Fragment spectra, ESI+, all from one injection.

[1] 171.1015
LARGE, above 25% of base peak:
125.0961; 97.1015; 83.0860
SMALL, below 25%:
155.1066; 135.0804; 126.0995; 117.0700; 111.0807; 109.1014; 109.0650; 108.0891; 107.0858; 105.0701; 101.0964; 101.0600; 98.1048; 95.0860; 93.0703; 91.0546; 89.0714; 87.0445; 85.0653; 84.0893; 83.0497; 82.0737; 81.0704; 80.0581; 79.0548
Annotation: Composition C9H15O3+; not identified further. Estimated probability 1.00. Eluted at 2.8 min.
Peak formulas, by exact mass: 125.0961: C8H13O+ (loss of CH2O2) | 107.0858: C8H11+ (loss of CH2O2 + H2O) | 97.1015: C7H13+ (loss of C2H2O3) | 93.0703: C7H9+ (loss of C2H6O3) | 83.0860: C6H11+ (loss of C3H4O3) | 83.0497: C5H7O+ (loss of C4H8O2) | 81.0704: C6H9+ (loss of C3H6O3) | 79.0548: C6H7+ (loss of C3H8O3)

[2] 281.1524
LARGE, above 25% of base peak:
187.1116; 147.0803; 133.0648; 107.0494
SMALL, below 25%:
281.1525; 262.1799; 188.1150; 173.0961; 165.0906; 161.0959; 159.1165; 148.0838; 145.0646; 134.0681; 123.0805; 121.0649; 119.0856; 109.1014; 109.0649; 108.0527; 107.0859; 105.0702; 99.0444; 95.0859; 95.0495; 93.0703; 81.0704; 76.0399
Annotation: Composition C19H21O2+; not identified further. Estimated probability 0.98. Eluted at 2.8 min.
Peak formulas, by exact mass: 281.1525: C19H21O2+ (precursor) | 187.1116: C13H15O+ (loss of C6H6O) | 161.0959: C11H13O+ | 147.0803: C10H11O+ | 145.0646: C10H9O+ | 133.0648: C9H9O+ | 123.0805: C8H11O+ | 121.0649: C8H9O+ | 107.0494: C7H7O+ | 99.0444: C5H7O2+ | 95.0859: C7H11+ | 81.0704: C6H9+

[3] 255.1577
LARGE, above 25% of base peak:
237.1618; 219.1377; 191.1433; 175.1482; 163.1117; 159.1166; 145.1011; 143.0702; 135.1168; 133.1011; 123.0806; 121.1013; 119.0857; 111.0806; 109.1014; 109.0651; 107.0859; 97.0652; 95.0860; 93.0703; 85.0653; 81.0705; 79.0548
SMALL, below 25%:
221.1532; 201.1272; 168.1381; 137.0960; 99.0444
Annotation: Level 4: C14H22O4 | [M+H]+. Eluted at 3.0 min.
Peak formulas, by exact mass: 219.1377: C14H19O2+ (loss of 2 H2O) | 201.1272: C14H17O+ (loss of 3 H2O) | 191.1433: C13H19O+ (loss of CH2O2 + H2O) | 175.1482: C13H19+ (loss of CH4O4) | 163.1117: C11H15O+ (loss of C3H8O3) | 159.1166: C12H15+ (loss of C2H8O4) | 145.1011: C11H13+ | 143.0702: C7H11O3+ | 137.0960: C9H13O+ | 135.1168: C10H15+ | 133.1011: C10H13+ | 123.0806: C8H11O+ | 121.1013: C9H13+ | 119.0857: C9H11+ | 111.0806: C7H11O+ | 109.1014: C8H13+ | 109.0651: C7H9O+ | 107.0859: C8H11+ | 99.0444: C5H7O2+ | 97.0652: C6H9O+ | 95.0860: C7H11+ | 93.0703: C7H9+ | 85.0653: C5H9O+ | 81.0705: C6H9+ | 79.0548: C6H7+

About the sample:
Listed for the study as a whole: Homo sapiens, environmental samples
Instrument: Orbitrap (Q-Exactive)
Preparation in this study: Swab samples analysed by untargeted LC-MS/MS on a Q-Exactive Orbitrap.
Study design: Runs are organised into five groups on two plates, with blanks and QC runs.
Material: swab
Repository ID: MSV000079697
